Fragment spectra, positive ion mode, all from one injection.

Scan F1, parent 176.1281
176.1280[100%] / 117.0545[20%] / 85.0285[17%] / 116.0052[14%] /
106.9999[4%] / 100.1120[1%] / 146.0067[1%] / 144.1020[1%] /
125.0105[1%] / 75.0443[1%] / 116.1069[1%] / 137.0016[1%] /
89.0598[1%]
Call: Ion formula C8H18NO3+; adduct and structure open. Retention time: 20 s.
Peaks:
75.0443 C3H7O2+
85.0285 C4H5O2+
100.1120 C6H14N+
117.0545 C5H9O3+
144.1020 C7H14NO2+
176.1280 C8H18NO3+ (precursor)
Structure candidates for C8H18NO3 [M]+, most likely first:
[(2R)-2-hydroxy-4-methoxy-4-oxobutyl]-trimethylazanium, COC(=O)CC(O)C[N+](C)(C)C: 13%
none of these: 87%

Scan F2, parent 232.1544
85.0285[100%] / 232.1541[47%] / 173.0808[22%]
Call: Lipid: CAR 4:0 (C11H21NO4, [M+H]+). Retention time: 58 s.
Peaks:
85.0285 C4H5O2+
173.0808 C8H13O4+
232.1541 C11H22NO4+ (precursor)

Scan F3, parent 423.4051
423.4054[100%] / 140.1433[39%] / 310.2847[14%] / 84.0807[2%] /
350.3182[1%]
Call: Likely formula C25H50N4O ([M+H]+, ion C25H51N4O+). Retention time: 30 s.
Peaks:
84.0807 C5H10N+
140.1433 C9H18N+
310.2847 C18H36N3O+
423.4054 C25H51N4O+ (precursor)
Structure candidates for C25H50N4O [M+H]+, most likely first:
CC1(C)CC(NCCCCCCN(C=O)C2CC(C)(C)NC(C)(C)C2)CC(C)(C)N1: 6%
2,7-bis[(2,2,6,6-tetramethylpiperidin-4-yl)amino]heptanal, CC1(C)CC(NCCCCCC(C=O)NC2CC(C)(C)NC(C)(C)C2)CC(C)(C)N1: 5%
none of these: 89%

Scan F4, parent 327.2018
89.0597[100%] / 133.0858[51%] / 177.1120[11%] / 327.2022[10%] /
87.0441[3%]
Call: C14H30O8, seen as [M+H]+; assigned to heptaethylene glycol, OCCOCCOCCOCCOCCOCCOCCO. Class: Organooxygen compounds. Retention time: 128 s.
Peaks:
89.0597 C4H9O2+ (piece *CCOCCO)
133.0858 C6H13O3+ (piece *CCOCCOCCO)
177.1120 C8H17O4+ (piece *CCOCCOCCOCCO)
327.2022 C14H31O8+ (precursor)
Structure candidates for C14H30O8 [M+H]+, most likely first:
heptaethylene glycol, OCCOCCOCCOCCOCCOCCOCCO: 98%
none of these: 2%

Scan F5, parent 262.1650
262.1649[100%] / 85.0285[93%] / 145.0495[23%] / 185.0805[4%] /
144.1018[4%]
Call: acylcarnitine; CAR 5:0;O; C12H23NO5; [M+H]+. Only the carbons, unsaturation and extra oxygens of the chain are known. Retention time: 29 s.
Peaks:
85.0285 C4H5O2+
145.0495 C6H9O4+
185.0805 C9H13O4+
262.1649 C12H24NO5+ (precursor)

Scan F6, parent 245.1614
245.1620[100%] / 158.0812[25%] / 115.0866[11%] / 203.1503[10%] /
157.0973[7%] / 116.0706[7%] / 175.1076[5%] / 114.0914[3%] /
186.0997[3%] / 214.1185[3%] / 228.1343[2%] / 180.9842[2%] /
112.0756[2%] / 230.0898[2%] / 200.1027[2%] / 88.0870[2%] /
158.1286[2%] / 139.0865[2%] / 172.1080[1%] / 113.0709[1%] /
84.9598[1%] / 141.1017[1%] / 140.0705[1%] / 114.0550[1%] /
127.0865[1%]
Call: Likely formula C10H20N4O3 ([M+H]+, ion C10H21N4O3+). Class: Carboxylic acids and derivatives. Retention time: 25 s.
Peaks:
88.0870 C3H10N3+
112.0756 C6H10NO+
114.0914 C6H12NO+
115.0866 C5H11N2O+
116.0706 C5H10NO2+
139.0865 C7H11N2O+
157.0973 C7H13N2O2+
158.0812 C7H12NO3+
158.1286 C7H16N3O+
172.1080 C7H14N3O2+
175.1076 C7H15N2O3+
200.1027 C8H14N3O3+
203.1503 C8H19N4O2+
214.1185 C9H16N3O3+
228.1343 C10H18N3O3+
245.1620 C10H21N4O3+ (precursor)
Structure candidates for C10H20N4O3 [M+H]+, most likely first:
CC(=O)NC(CCCNC(=N)N(C)C)C(=O)O (in silico): 11%
CCNC(N)=NCCCC(NC(C)=O)C(=O)O: 7%
CN=C(NC)NCCCC(NC(C)=O)C(=O)O (in silico): 4%
none of these: 78%

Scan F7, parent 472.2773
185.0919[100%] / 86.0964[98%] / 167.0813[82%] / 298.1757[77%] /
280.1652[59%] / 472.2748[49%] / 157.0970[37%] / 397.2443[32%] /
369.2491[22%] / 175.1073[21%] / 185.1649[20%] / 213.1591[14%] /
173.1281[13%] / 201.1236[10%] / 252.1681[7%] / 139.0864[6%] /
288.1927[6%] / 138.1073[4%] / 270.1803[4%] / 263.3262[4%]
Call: Likely formula C21H37N5O7 ([M+H]+, ion C21H38N5O7+). Class: Polypeptides. Retention time: 127 s.
Peaks:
86.0964 C5H12N+
139.0864 C7H11N2O+
157.0970 C7H13N2O2+
167.0813 C8H11N2O2+
173.1281 C8H17N2O2+
175.1073 C7H15N2O3+
185.0919 C8H13N2O3+
185.1649 C10H21N2O+
201.1236 C9H17N2O3+
213.1591 C11H21N2O2+
270.1803 C13H24N3O3+
280.1652 C14H22N3O3+
288.1927 C13H26N3O4+
298.1757 C14H24N3O4+
369.2491 C18H33N4O4+
397.2443 C19H33N4O5+
472.2748 C21H38N5O7+ (precursor)
Structure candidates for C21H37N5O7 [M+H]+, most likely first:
CCC(C)C(NC(=O)C(CO)NC(=O)C1CCCN1)C(=O)NC(C(=O)NCC(=O)O)C(C)C (in silico): 10%
CC(C)CC(NC(=O)C(CO)NC(=O)C1CCCN1)C(=O)NC(C(=O)NCC(=O)O)C(C)C (in silico): 3%
none of these: 87%

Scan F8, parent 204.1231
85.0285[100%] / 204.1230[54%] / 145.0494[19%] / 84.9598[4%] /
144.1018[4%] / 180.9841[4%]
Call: Ion formula C9H18NO4+; adduct and structure open. Class: Carboxylic acids and derivatives. Retention time: 22 s.
Peaks:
85.0285 C4H5O2+
145.0494 C6H9O4+
204.1230 C9H18NO4+ (precursor)

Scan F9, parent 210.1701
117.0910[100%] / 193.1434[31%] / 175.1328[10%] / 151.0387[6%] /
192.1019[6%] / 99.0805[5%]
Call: Likely formula C9H20O4 ([M+NH4]+, ion C9H24NO4+). Class: Organooxygen compounds. Retention time: 128 s.
Peaks:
99.0805 C6H11O+
117.0910 C6H13O2+
175.1328 C9H19O3+
193.1434 C9H21O4+
Structure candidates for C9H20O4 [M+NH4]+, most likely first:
1-[2-(2-hydroxypropoxy)propoxy]propan-2-ol, CC(O)COCC(C)OCC(C)O: 12%
3-[3-(3-hydroxypropoxy)propoxy]propan-1-ol, OCCCOCCCOCCCO: 8%
none of these: 80%

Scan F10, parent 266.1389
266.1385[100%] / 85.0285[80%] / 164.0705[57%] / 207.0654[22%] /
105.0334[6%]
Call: Ion formula C14H20NO4+; adduct and structure open. Retention time: 129 s.
Peaks:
85.0285 C4H5O2+
105.0334 C7H5O+
164.0705 C9H10NO2+
207.0654 C11H11O4+
266.1385 C14H20NO4+ (precursor)

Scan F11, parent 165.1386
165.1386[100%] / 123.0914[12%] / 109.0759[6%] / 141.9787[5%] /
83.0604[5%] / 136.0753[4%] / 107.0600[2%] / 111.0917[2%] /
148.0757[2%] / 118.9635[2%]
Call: Likely formula C10H16N2 ([M+H]+, ion C10H17N2+). Retention time: 36 s.
Peaks:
83.0604 C4H7N2+
107.0600 C6H7N2+
109.0759 C6H9N2+
111.0917 C6H11N2+
123.0914 C7H11N2+
165.1386 C10H17N2+ (precursor)
Structure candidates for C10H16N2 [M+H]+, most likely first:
2-Butyl-3,5-dimethylpyrazine, CCCCc1ncc(C)nc1C: 10%
3-Butyl-2,5-dimethylpyrazine, CCCCc1nc(C)cnc1C: 7%
none of these: 83%

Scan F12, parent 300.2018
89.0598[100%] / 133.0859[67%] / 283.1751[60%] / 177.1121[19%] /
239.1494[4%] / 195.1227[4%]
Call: C12H26O7, seen as [M+NH4]+; assigned to Hexaethylene glycol, OCCOCCOCCOCCOCCOCCO. Class: Organooxygen compounds. Retention time: 110 s.
Peaks:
89.0598 C4H9O2+ (piece *CCOCCO)
133.0859 C6H13O3+ (piece *CCOCCOCCO)
239.1494 C10H23O6+ (piece *OCCOCCOCCOCCOCCO)
283.1751 C12H27O7+
Structure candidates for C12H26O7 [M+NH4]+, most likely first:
Hexaethylene glycol, OCCOCCOCCOCCOCCOCCO: 95%
none of these: 5%

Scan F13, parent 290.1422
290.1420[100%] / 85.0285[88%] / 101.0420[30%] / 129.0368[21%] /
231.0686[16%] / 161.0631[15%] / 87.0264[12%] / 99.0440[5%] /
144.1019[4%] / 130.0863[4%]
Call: Ion formula C13H24NO4S+; adduct and structure open. Class: Fatty Acyls. Retention time: 129 s.
Peaks:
85.0285 C4H5O2+
87.0264 C4H7S+
99.0440 C5H7O2+
101.0420 C5H9S+
129.0368 C6H9OS+
130.0863 C6H12NO2+
144.1019 C7H14NO2+
161.0631 C7H13O2S+
231.0686 C10H15O4S+
290.1420 C13H24NO4S+ (precursor)

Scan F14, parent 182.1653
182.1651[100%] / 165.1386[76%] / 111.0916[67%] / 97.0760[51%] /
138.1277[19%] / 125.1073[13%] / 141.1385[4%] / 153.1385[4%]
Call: Likely formula C10H19N3 ([M+H]+, ion C10H20N3+). Retention time: 34 s.
Peaks:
97.0760 C5H9N2+
111.0916 C6H11N2+
125.1073 C7H13N2+
138.1277 C9H16N+
141.1385 C8H17N2+
153.1385 C9H17N2+
165.1386 C10H17N2+
182.1651 C10H20N3+ (precursor)

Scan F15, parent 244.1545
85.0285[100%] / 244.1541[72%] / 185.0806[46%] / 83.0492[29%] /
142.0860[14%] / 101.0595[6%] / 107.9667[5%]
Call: Ion formula C12H22NO4+; adduct and structure open. Class: Fatty Acyls. Retention time: 79 s.
Peaks:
83.0492 C5H7O+
85.0285 C4H5O2+
101.0595 C5H9O2+
142.0860 C7H12NO2+
185.0806 C9H13O4+
244.1541 C12H22NO4+ (precursor)

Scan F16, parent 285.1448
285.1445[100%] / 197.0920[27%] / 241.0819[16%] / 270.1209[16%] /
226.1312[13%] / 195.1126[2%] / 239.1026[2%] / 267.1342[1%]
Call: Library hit: Palythene; C13H20N2O5; [M+H]+; CC=CNC1=C(OC)C(=NCC(=O)O)CC(O)(CO)C1. Alternative with the same formula: CCC=NC1=C(OC)C(=NCC(=O)O)CC(O)(CO)C1. (Carboxylic acids and derivatives). Retention time: 34 s.
Peaks:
195.1126 C10H15N2O2+
197.0920 C9H13N2O3+
226.1312 C11H18N2O3+•
239.1026 C11H15N2O4+
241.0819 C10H13N2O5+
267.1342 C13H19N2O4+
270.1209 C12H18N2O5+•
285.1445 C13H21N2O5+ (precursor)

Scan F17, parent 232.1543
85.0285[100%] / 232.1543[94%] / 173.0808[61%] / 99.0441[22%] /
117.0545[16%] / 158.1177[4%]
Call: acylcarnitine; CAR 4:0; C11H21NO4; [M+H]+. Branching and the place of the chain on the backbone are not determined. Retention time: 28 s.
Peaks:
85.0285 C4H5O2+
99.0441 C5H7O2+
117.0545 C5H9O3+
158.1177 C8H16NO2+
173.0808 C8H13O4+
232.1543 C11H22NO4+ (precursor)

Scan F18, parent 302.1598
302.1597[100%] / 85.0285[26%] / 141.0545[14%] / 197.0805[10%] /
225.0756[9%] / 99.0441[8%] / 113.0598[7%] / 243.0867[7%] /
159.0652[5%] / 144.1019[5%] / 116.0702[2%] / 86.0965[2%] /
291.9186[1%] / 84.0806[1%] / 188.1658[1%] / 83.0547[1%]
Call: [M+H]+ of CAR 7:2;O2, C14H23NO6 (rule-based lipid annotation). Only the carbons, unsaturation and extra oxygens of the chain are known. Retention time: 36 s.
Peaks:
84.0806 C5H10N+
85.0285 C4H5O2+
86.0965 C5H12N+
99.0441 C5H7O2+
113.0598 C6H9O2+
116.0702 C5H10NO2+
141.0545 C7H9O3+
144.1019 C7H14NO2+
159.0652 C7H11O4+
197.0805 C10H13O4+
225.0756 C11H13O5+
243.0867 C11H15O6+
302.1597 C14H24NO6+ (precursor)

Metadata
Species: Tunicata
Instrument: 6545 Q-TOF LC/MS
Preparation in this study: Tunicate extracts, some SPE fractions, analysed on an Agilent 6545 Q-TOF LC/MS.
Method: Agilent 6545 Q-TOF LC/MS
Material: tunicate
Data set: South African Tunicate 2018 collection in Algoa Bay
